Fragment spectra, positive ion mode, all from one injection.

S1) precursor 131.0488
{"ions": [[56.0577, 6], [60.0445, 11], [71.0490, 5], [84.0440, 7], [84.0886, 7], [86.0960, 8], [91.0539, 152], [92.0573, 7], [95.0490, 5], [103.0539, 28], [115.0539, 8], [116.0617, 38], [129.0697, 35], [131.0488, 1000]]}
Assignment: Ion formula C9H7O+; adduct and structure open. tR 3.0 min.
Fragment ions: 103.0539: C8H7+ loss of CO; 131.0488: C9H7O+ (precursor)

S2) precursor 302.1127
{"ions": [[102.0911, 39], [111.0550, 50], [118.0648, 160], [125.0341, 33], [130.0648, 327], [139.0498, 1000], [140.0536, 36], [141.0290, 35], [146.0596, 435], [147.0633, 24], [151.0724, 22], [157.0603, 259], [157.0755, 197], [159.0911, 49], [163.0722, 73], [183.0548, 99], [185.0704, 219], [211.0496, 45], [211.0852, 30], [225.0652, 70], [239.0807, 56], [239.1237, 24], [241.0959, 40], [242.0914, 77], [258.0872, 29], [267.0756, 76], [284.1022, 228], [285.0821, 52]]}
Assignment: Likely formula C15H15N3O4 ([M+H]+, ion C15H16N3O4+). tR 3.0 min.
Fragment ions: 111.0550: C5H7N2O+; 118.0648: C8H8N+; 130.0648: C9H8N+; 139.0498: C6H7N2O2+; 146.0596: C9H8NO+; 157.0603: C6H9N2O3+; 157.0755: C10H9N2+; 159.0911: C10H11N2+; 183.0548: C11H7N2O+; 185.0704: C11H9N2O+; 211.0496: C12H7N2O2+ loss of C3H9NO2; 225.0652: C13H9N2O2+ loss of C2H7NO2; 239.0807: C14H11N2O2+ loss of CH5NO2; 241.0959: C14H13N2O2+ loss of CH3NO2; 242.0914: C13H12N3O2+ loss of C2H4O2; 267.0756: C15H11N2O3+ loss of H2O + NH3; 284.1022: C15H14N3O3+ loss of H2O

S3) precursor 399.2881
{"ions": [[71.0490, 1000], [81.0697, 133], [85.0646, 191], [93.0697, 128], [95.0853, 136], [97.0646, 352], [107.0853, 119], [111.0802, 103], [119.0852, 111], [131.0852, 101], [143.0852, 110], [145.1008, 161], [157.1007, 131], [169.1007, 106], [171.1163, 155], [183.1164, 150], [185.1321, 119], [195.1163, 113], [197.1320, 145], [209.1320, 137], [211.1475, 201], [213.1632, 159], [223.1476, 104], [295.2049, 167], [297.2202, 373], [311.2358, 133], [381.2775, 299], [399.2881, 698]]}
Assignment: Ion formula C26H39O3+; adduct and structure open. tR 3.5 min.
Fragment ions: 71.0490: C4H7O+; 81.0697: C6H9+; 85.0646: C5H9O+; 93.0697: C7H9+; 95.0853: C7H11+; 97.0646: C6H9O+; 107.0853: C8H11+; 111.0802: C7H11O+; 119.0852: C9H11+; 131.0852: C10H11+; 143.0852: C11H11+; 145.1008: C11H13+; 157.1007: C12H13+; 169.1007: C13H13+; 171.1163: C13H15+; 183.1164: C14H15+; 185.1321: C14H17+; 195.1163: C15H15+; 197.1320: C15H17+; 209.1320: C16H17+; 211.1475: C16H19+; 213.1632: C16H21+; 223.1476: C17H19+; 295.2049: C21H27O+; 297.2202: C21H29O+; 311.2358: C22H31O+ loss of C4H8O2; 381.2775: C26H37O2+ loss of H2O; 399.2881: C26H39O3+ (precursor)

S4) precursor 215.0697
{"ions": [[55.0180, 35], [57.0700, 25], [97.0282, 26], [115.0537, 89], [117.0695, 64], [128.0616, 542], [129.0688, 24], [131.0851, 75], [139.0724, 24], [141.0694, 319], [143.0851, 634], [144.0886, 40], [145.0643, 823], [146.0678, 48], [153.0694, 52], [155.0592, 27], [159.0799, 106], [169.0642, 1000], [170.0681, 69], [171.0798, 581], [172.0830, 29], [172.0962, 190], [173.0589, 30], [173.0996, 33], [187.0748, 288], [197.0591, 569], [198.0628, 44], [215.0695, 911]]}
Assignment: Ion formula C13H11O3+; adduct and structure open. tR 3.2 min.
Fragment ions: 115.0537: C9H7+; 117.0695: C9H9+ loss of C4H2O3; 128.0616: C10H8+•; 131.0851: C10H11+ loss of C3O3; 141.0694: C11H9+ loss of C2H2O3; 143.0851: C11H11+ loss of C2O3; 145.0643: C10H9O+ loss of C3H2O2; 153.0694: C12H9+ loss of CH2O3; 159.0799: C11H11O+ loss of C2O2; 169.0642: C12H9O+ loss of CH2O2; 171.0798: C12H11O+ loss of CO2; 187.0748: C12H11O2+ loss of CO; 197.0591: C13H9O2+ loss of H2O; 215.0695: C13H11O3+ (precursor)

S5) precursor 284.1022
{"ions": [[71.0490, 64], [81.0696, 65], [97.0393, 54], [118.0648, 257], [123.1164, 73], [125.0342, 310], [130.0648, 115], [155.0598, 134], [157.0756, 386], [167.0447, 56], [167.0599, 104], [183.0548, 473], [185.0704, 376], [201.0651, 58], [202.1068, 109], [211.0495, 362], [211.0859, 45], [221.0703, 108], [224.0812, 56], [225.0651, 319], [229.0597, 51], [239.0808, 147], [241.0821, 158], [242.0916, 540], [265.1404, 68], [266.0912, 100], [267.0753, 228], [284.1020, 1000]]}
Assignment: Ion formula C15H14N3O3+; adduct and structure open. tR 3.0 min.
Fragment ions: 71.0490: C4H7O+; 81.0696: C6H9+; 97.0393: C4H5N2O+; 118.0648: C8H8N+; 125.0342: C5H5N2O2+; 130.0648: C9H8N+; 155.0598: C10H7N2+; 157.0756: C10H9N2+; 167.0447: C7H7N2O3+; 167.0599: C11H7N2+; 183.0548: C11H7N2O+; 185.0704: C11H9N2O+ loss of C4H5NO2; 201.0651: C11H9N2O2+ loss of C4H5NO; 211.0495: C12H7N2O2+ loss of C3H7NO; 211.0859: C13H11N2O+ loss of C2H3NO2; 221.0703: C14H9N2O+ loss of CH5NO2; 224.0812: C13H10N3O+ loss of C2H4O2; 225.0651: C13H9N2O2+ loss of C2H5NO; 229.0597: C12H9N2O3+ loss of C3H5N; 239.0808: C14H11N2O2+ loss of CH3NO; 242.0916: C13H12N3O2+ loss of C2H2O; 266.0912: C15H12N3O2+ loss of H2O; 267.0753: C15H11N2O3+ loss of NH3; 284.1020: C15H14N3O3+ (precursor)

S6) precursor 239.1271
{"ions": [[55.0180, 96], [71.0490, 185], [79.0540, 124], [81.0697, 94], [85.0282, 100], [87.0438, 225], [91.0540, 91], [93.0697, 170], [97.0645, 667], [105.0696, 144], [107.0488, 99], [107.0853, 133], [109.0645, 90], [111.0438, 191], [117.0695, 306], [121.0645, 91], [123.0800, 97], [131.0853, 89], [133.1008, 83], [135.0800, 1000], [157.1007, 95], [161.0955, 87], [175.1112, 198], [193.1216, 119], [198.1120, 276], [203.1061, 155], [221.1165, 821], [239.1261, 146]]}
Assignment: Ion formula C13H19O4+; adduct and structure open. tR 3.1 min.
Fragment ions: 55.0180: C3H3O+; 71.0490: C4H7O+; 79.0540: C6H7+; 81.0697: C6H9+; 85.0282: C4H5O2+; 87.0438: C4H7O2+; 91.0540: C7H7+; 93.0697: C7H9+; 97.0645: C6H9O+; 105.0696: C8H9+; 107.0488: C7H7O+; 107.0853: C8H11+; 109.0645: C7H9O+; 111.0438: C6H7O2+; 117.0695: C9H9+; 121.0645: C8H9O+; 123.0800: C8H11O+; 131.0853: C10H11+; 133.1008: C10H13+; 135.0800: C9H11O+; 157.1007: C12H13+ loss of CH6O4; 161.0955: C11H13O+ loss of C2H6O3; 175.1112: C12H15O+ loss of CH2O2 + H2O; 193.1216: C12H17O2+ loss of CH2O2; 203.1061: C13H15O2+ loss of 2 H2O; 221.1165: C13H17O3+ loss of H2O; 239.1261: C13H19O4+ (precursor)

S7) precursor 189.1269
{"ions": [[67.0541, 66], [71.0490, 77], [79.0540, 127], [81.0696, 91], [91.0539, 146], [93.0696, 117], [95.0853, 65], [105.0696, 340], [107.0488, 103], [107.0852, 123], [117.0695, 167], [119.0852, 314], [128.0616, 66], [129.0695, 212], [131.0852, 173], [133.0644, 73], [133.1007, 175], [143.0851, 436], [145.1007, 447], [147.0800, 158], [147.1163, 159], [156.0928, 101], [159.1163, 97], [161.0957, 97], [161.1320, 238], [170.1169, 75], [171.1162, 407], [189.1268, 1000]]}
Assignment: Ion formula C13H17O+; adduct and structure open. tR 3.0 min.
Fragment ions: 67.0541: C5H7+; 71.0490: C4H7O+; 79.0540: C6H7+; 81.0696: C6H9+; 91.0539: C7H7+ loss of C6H10O; 93.0696: C7H9+ loss of C6H8O; 95.0853: C7H11+ loss of C6H6O; 105.0696: C8H9+ loss of C5H8O; 107.0488: C7H7O+ loss of C6H10; 107.0852: C8H11+ loss of C5H6O; 117.0695: C9H9+ loss of C4H8O; 119.0852: C9H11+ loss of C4H6O; 128.0616: C10H8+•; 129.0695: C10H9+ loss of C3H8O; 131.0852: C10H11+ loss of C3H6O; 133.0644: C9H9O+ loss of C4H8; 133.1007: C10H13+ loss of C3H4O; 143.0851: C11H11+ loss of C2H6O; 145.1007: C11H13+ loss of C2H4O; 147.0800: C10H11O+ loss of C3H6; 147.1163: C11H15+ loss of C2H2O; 156.0928: C12H12+•; 159.1163: C12H15+ loss of CH2O; 161.0957: C11H13O+ loss of C2H4; 161.1320: C12H17+ loss of CO; 171.1162: C13H15+ loss of H2O; 189.1268: C13H17O+ (precursor)

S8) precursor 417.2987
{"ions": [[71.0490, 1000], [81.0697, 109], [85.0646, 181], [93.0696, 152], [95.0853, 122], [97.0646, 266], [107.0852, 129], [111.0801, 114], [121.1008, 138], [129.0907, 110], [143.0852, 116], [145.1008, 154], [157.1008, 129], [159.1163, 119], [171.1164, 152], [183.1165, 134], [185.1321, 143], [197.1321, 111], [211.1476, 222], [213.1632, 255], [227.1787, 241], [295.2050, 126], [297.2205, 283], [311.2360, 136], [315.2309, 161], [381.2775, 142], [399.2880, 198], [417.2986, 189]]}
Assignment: Ion formula C26H41O4+; adduct and structure open. tR 3.5 min.
Fragment ions: 71.0490: C4H7O+; 81.0697: C6H9+; 85.0646: C5H9O+; 93.0696: C7H9+; 95.0853: C7H11+; 97.0646: C6H9O+; 107.0852: C8H11+; 111.0801: C7H11O+; 129.0907: C7H13O2+; 143.0852: C11H11+; 145.1008: C11H13+; 157.1008: C12H13+; 159.1163: C12H15+; 171.1164: C13H15+; 183.1165: C14H15+; 185.1321: C14H17+; 197.1321: C15H17+; 211.1476: C16H19+; 213.1632: C16H21+; 227.1787: C17H23+; 297.2205: C21H29O+; 311.2360: C22H31O+; 315.2309: C21H31O2+; 381.2775: C26H37O2+ loss of 2 H2O; 399.2880: C26H39O3+ loss of H2O; 417.2986: C26H41O4+ (precursor)

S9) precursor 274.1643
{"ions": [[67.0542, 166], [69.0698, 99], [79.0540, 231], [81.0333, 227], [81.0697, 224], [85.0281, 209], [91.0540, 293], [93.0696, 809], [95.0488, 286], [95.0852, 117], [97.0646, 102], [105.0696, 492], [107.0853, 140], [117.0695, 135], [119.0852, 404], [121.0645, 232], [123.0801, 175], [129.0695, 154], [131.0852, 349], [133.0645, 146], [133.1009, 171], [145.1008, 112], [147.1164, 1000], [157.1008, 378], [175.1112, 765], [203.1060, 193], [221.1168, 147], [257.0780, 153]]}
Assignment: Best ion formula, uncertain: C13H24NO5+. tR 2.9 min.
Fragment ions: 67.0542: C5H7+; 69.0698: C5H9+; 79.0540: C6H7+; 81.0333: C5H5O+; 81.0697: C6H9+; 85.0281: C4H5O2+; 91.0540: C7H7+; 93.0696: C7H9+; 95.0488: C6H7O+; 95.0852: C7H11+; 97.0646: C6H9O+; 105.0696: C8H9+; 107.0853: C8H11+; 117.0695: C9H9+; 119.0852: C9H11+; 121.0645: C8H9O+; 123.0801: C8H11O+; 129.0695: C10H9+; 131.0852: C10H11+; 133.0645: C9H9O+; 133.1009: C10H13+; 145.1008: C11H13+; 147.1164: C11H15+; 157.1008: C12H13+; 175.1112: C12H15O+ loss of CH9NO4; 203.1060: C13H15O2+ loss of H9NO3; 221.1168: C13H17O3+ loss of 2 H2O + NH3

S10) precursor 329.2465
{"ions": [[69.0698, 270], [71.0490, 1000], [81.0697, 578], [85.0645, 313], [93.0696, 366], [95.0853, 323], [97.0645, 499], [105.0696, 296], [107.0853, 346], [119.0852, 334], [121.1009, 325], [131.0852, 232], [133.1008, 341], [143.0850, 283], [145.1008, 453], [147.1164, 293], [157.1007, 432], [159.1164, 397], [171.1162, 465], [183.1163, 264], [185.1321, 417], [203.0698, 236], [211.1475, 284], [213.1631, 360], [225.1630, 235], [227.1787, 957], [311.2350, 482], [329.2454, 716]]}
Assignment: Best ion formula, uncertain: C22H33O2+. Possibly formed in the source. tR 3.5 min.
Fragment ions: 69.0698: C5H9+; 71.0490: C4H7O+; 81.0697: C6H9+; 85.0645: C5H9O+; 93.0696: C7H9+; 95.0853: C7H11+; 97.0645: C6H9O+; 105.0696: C8H9+; 107.0853: C8H11+; 119.0852: C9H11+; 131.0852: C10H11+; 133.1008: C10H13+; 143.0850: C11H11+; 145.1008: C11H13+; 147.1164: C11H15+; 157.1007: C12H13+; 159.1164: C12H15+; 171.1162: C13H15+; 183.1163: C14H15+; 185.1321: C14H17+; 211.1475: C16H19+; 213.1631: C16H21+; 225.1630: C17H21+; 227.1787: C17H23+; 311.2350: C22H31O+ loss of H2O; 329.2454: C22H33O2+ (precursor)

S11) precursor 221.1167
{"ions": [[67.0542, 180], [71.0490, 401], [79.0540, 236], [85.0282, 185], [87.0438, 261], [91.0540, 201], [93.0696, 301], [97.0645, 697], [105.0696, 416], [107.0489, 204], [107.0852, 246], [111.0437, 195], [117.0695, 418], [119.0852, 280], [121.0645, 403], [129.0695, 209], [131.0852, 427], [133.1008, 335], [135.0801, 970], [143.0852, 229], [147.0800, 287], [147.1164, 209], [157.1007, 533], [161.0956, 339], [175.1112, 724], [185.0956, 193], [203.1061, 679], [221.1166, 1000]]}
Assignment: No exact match. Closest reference: artemisinin, CC1CCC2C(C)C(=O)OC3OC4(C)CCC1C32OO4 ([M+H-H2O]+ 265.1434), shifted by -44.0262 (-C2H4O). That gives C13H17O3+. Treat the relationship as a lead only. tR 3.2 min.
Fragment ions: 71.0490: C4H7O+; 79.0540: C6H7+; 91.0540: C7H7+; 93.0696: C7H9+; 97.0645: C6H9O+; 105.0696: C8H9+; 107.0489: C7H7O+; 107.0852: C8H11+; 117.0695: C9H9+; 119.0852: C9H11+; 121.0645: C8H9O+; 129.0695: C10H9+ loss of C3H8O3; 131.0852: C10H11+ loss of C3H6O3; 133.1008: C10H13+ loss of C3H4O3; 135.0801: C9H11O+ loss of C4H6O2; 143.0852: C11H11+ loss of C2H6O3; 147.0800: C10H11O+ loss of C3H6O2; 147.1164: C11H15+ loss of C2H2O3; 157.1007: C12H13+ loss of CH2O2 + H2O; 161.0956: C11H13O+ loss of C2H4O2; 175.1112: C12H15O+ loss of CH2O2; 185.0956: C13H13O+ loss of 2 H2O; 203.1061: C13H15O2+ loss of H2O; 221.1166: C13H17O3+ (precursor)

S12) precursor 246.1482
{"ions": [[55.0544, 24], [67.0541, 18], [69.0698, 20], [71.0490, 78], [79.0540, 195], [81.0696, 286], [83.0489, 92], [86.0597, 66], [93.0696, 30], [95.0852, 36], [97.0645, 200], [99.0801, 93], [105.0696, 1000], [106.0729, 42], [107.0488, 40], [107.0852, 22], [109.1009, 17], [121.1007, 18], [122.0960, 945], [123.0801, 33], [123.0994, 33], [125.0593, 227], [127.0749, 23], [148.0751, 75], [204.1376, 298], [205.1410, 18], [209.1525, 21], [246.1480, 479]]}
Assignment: Level 3: related to FA 9:2;O amide of phenethylamine, with -C2H4 (-28.0313 Da). Ion C15H20NO2+, neutral C15H19NO2. Treat the relationship as a lead only. tR 3.3 min.
Fragment ions: 67.0541: C5H7+; 69.0698: C5H9+; 79.0540: C6H7+; 81.0696: C6H9+; 83.0489: C5H7O+; 93.0696: C7H9+; 97.0645: C6H9O+; 105.0696: C8H9+; 107.0488: C7H7O+; 107.0852: C8H11+; 109.1009: C8H13+; 122.0960: C8H12N+; 125.0593: C7H9O2+; 148.0751: C9H10NO+ loss of C6H10O; 246.1480: C15H20NO2+ (precursor)

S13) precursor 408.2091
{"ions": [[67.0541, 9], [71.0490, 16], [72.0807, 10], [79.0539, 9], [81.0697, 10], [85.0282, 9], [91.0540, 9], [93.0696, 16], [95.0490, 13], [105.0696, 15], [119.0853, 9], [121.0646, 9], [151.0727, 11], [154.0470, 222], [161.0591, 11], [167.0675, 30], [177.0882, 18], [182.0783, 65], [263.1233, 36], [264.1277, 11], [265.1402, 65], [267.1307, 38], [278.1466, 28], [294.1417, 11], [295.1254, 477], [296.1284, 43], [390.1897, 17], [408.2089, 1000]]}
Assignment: Likely formula C18H31N3O6 ([M+Na]+, ion C18H31N3NaO6+). tR 3.2 min.
Fragment ions: 154.0470: C5H9NNaO3+; 167.0675: C7H12NaO3+; 182.0783: C7H13NNaO3+; 263.1233: C10H19N2O6+; 265.1402: C13H22NaO4+; 267.1307: C11H20N2NaO4+; 278.1466: C12H21N3NaO3+; 295.1254: C12H20N2NaO5+; 408.2089: C18H31N3NaO6+ (precursor)

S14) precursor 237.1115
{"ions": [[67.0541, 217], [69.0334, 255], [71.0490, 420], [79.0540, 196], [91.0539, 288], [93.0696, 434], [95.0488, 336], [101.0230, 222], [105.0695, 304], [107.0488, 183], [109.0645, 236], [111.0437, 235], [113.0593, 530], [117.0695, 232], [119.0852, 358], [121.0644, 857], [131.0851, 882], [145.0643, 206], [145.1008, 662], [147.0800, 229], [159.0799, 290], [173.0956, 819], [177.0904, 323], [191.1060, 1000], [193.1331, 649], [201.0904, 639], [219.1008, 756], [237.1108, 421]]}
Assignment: Level 3: related to the [M+H]+ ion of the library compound, CC1C(=O)OC2C3=C(CO)C(=O)C=CC3(C)CCC12, with -C2H2 (-26.0157 Da). So [M+H]+ of C13H16O4. The scaffold is a hypothesis. tR 2.9 min.
Fragment ions: 67.0541: C5H7+; 69.0334: C4H5O+; 79.0540: C6H7+; 91.0539: C7H7+; 93.0696: C7H9+; 95.0488: C6H7O+; 105.0695: C8H9+; 107.0488: C7H7O+; 109.0645: C7H9O+; 117.0695: C9H9+; 119.0852: C9H11+; 121.0644: C8H9O+; 131.0851: C10H11+; 145.0643: C10H9O+ loss of C3H8O3; 145.1008: C11H13+ loss of C2H4O4; 147.0800: C10H11O+ loss of C3H6O3; 159.0799: C11H11O+ loss of C2H6O3; 173.0956: C12H13O+ loss of CH2O2 + H2O; 177.0904: C11H13O2+ loss of C2H4O2; 191.1060: C12H15O2+ loss of CH2O2; 201.0904: C13H13O2+ loss of 2 H2O; 219.1008: C13H15O3+ loss of H2O; 237.1108: C13H17O4+ (precursor)

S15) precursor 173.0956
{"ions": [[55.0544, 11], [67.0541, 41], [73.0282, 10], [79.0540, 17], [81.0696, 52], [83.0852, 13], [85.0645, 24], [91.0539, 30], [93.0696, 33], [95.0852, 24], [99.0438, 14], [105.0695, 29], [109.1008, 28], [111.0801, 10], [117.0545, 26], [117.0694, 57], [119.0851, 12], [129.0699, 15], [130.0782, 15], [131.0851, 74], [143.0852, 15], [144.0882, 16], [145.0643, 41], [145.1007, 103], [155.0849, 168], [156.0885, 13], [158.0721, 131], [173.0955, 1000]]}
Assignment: Ion formula C12H13O+; adduct and structure open. tR 3.0 min.
Fragment ions: 55.0544: C4H7+; 67.0541: C5H7+; 79.0540: C6H7+ loss of C6H6O; 81.0696: C6H9+ loss of C6H4O; 85.0645: C5H9O+ loss of C7H4; 91.0539: C7H7+ loss of C5H6O; 93.0696: C7H9+ loss of C5H4O; 105.0695: C8H9+ loss of C4H4O; 117.0694: C9H9+ loss of C3H4O; 119.0851: C9H11+ loss of C3H2O; 129.0699: C10H9+ loss of C2H4O; 131.0851: C10H11+ loss of C2H2O; 143.0852: C11H11+ loss of CH2O; 145.0643: C10H9O+ loss of C2H4; 145.1007: C11H13+ loss of CO; 155.0849: C12H11+ loss of H2O; 158.0721: C11H10O+•; 173.0955: C12H13O+ (precursor)

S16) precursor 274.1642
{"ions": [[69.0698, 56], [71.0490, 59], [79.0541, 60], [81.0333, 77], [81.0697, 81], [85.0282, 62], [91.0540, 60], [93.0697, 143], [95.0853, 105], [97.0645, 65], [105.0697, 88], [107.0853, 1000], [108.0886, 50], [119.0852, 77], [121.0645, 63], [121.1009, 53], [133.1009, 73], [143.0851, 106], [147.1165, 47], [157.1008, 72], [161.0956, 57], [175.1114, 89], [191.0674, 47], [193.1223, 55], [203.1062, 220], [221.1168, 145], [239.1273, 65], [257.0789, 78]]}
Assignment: Likely formula C13H20O5 ([M+NH4]+, ion C13H24NO5+). tR 3.3 min.
Fragment ions: 69.0698: C5H9+; 71.0490: C4H7O+; 79.0541: C6H7+; 81.0333: C5H5O+; 81.0697: C6H9+; 85.0282: C4H5O2+; 91.0540: C7H7+; 93.0697: C7H9+; 95.0853: C7H11+; 97.0645: C6H9O+; 105.0697: C8H9+; 107.0853: C8H11+; 119.0852: C9H11+; 121.0645: C8H9O+; 133.1009: C10H13+; 143.0851: C11H11+; 147.1165: C11H15+; 157.1008: C12H13+; 161.0956: C11H13O+; 175.1114: C12H15O+ loss of CH9NO4; 193.1223: C12H17O2+ loss of CH7NO3; 203.1062: C13H15O2+ loss of H9NO3; 221.1168: C13H17O3+ loss of 2 H2O + NH3; 239.1273: C13H19O4+ loss of H2O + NH3

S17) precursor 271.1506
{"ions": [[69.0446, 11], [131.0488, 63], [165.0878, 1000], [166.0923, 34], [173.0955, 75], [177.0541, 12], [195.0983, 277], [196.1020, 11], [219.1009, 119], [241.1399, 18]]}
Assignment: Ion formula C10H19N6O3+; adduct and structure open. This ion alone may not settle the call. tR 3.1 min.
Fragment ions: 165.0878: C6H9N6+; 195.0983: C7H11N6O+ loss of C3H8O2

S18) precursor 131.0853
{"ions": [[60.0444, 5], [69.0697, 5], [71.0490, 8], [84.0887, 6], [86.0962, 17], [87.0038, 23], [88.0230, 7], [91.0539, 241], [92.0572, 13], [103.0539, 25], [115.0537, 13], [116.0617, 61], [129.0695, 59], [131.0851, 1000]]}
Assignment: Ion formula C10H11+; adduct and structure open. Class: Benzene and substituted derivatives. tR 3.1 min.
Fragment ions: 91.0539: C7H7+ loss of C3H4; 103.0539: C8H7+ loss of C2H4; 115.0537: C9H7+ loss of CH4; 116.0617: C9H8+•; 131.0851: C10H11+ (precursor)

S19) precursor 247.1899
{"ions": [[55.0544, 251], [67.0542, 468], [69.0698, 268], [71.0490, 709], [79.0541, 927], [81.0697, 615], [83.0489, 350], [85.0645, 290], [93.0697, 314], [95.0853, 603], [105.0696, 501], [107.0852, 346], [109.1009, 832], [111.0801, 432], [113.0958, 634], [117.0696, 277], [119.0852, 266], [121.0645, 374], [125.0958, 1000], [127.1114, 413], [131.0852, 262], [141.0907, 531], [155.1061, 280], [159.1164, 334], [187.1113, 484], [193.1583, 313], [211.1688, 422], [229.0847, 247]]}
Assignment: Likely formula C13H26O4 ([M+H]+, ion C13H27O4+). tR 3.4 min.
Fragment ions: 55.0544: C4H7+; 67.0542: C5H7+; 69.0698: C5H9+; 71.0490: C4H7O+; 79.0541: C6H7+; 81.0697: C6H9+; 83.0489: C5H7O+; 85.0645: C5H9O+; 93.0697: C7H9+; 95.0853: C7H11+; 105.0696: C8H9+; 107.0852: C8H11+; 109.1009: C8H13+; 111.0801: C7H11O+; 113.0958: C7H13O+; 117.0696: C9H9+; 119.0852: C9H11+; 121.0645: C8H9O+; 125.0958: C8H13O+; 127.1114: C8H15O+; 131.0852: C10H11+; 159.1164: C12H15+ loss of CH12O4; 193.1583: C13H21O+ loss of 3 H2O; 211.1688: C13H23O2+ loss of 2 H2O

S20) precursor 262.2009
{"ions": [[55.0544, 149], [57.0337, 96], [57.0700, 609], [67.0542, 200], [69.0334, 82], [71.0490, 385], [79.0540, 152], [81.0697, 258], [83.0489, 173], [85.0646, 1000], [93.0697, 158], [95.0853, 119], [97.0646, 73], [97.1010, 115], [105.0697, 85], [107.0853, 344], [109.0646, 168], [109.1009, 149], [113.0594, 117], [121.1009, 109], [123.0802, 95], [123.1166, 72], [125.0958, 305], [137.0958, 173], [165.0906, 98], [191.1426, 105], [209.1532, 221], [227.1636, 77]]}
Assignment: Likely formula C13H24O4 ([M+NH4]+, ion C13H28NO4+). tR 3.4 min.
Fragment ions: 55.0544: C4H7+; 57.0337: C3H5O+; 57.0700: C4H9+; 67.0542: C5H7+; 69.0334: C4H5O+; 71.0490: C4H7O+; 79.0540: C6H7+; 81.0697: C6H9+; 83.0489: C5H7O+; 85.0646: C5H9O+; 93.0697: C7H9+; 95.0853: C7H11+; 97.0646: C6H9O+; 97.1010: C7H13+; 105.0697: C8H9+; 107.0853: C8H11+; 109.0646: C7H9O+; 109.1009: C8H13+; 113.0594: C6H9O2+; 123.0802: C8H11O+; 123.1166: C9H15+; 125.0958: C8H13O+; 137.0958: C9H13O+; 191.1426: C13H19O+ loss of H9NO3; 209.1532: C13H21O2+ loss of 2 H2O + NH3; 227.1636: C13H23O3+ loss of H2O + NH3

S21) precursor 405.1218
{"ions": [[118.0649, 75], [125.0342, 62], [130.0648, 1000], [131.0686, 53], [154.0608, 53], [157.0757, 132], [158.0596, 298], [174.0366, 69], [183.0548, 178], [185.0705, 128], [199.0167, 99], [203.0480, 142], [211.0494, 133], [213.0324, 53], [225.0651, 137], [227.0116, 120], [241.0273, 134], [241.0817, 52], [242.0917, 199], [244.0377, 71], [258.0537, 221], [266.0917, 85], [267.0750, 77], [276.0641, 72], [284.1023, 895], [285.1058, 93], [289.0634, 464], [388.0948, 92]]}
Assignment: Likely formula C18H20N4O5S ([M+H]+, ion C18H21N4O5S+). tR 3.4 min.
Fragment ions: 118.0649: C8H8N+; 125.0342: C5H5N2O2+; 130.0648: C9H8N+; 154.0608: C6H8N3O2+; 157.0757: C10H9N2+; 158.0596: C10H8NO+; 174.0366: C10H8NS+; 241.0817: C10H13N2O5+; 242.0917: C13H12N3O2+; 266.0917: C15H12N3O2+; 284.1023: C15H14N3O3+; 289.0634: C14H13N2O3S+; 388.0948: C18H18N3O5S+ loss of NH3

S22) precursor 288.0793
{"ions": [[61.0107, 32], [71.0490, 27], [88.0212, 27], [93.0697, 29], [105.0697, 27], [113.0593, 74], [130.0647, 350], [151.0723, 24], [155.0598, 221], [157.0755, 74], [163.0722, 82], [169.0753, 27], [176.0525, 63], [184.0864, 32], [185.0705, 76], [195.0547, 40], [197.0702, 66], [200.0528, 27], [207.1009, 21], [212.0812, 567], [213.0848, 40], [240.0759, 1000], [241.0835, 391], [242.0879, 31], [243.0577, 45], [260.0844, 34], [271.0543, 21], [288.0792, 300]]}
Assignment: Likely formula C14H13N3O2S ([M+H]+, ion C14H14N3O2S+). tR 3.3 min.
Fragment ions: 113.0593: C6H9O2+; 130.0647: C9H8N+; 155.0598: C10H7N2+; 157.0755: C10H9N2+; 176.0525: C10H10NS+; 185.0705: C11H9N2O+; 195.0547: C12H7N2O+ loss of C2H7NOS; 197.0702: C12H9N2O+ loss of C2H5NOS; 212.0812: C12H10N3O+ loss of C2H4OS; 240.0759: C13H10N3O2+ loss of CH4S; 241.0835: C13H11N3O2+•; 243.0577: C13H11N2OS+ loss of CH3NO; 288.0792: C14H14N3O2S+ (precursor)

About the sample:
Source: Alternaria
MS platform: Q Exactive
Method: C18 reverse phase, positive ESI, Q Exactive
Material: fungal culture extract
Time: 3 weeks
Extract: ethyl acetate
Title: Chemical and Genetic Fungal Diversity
Repository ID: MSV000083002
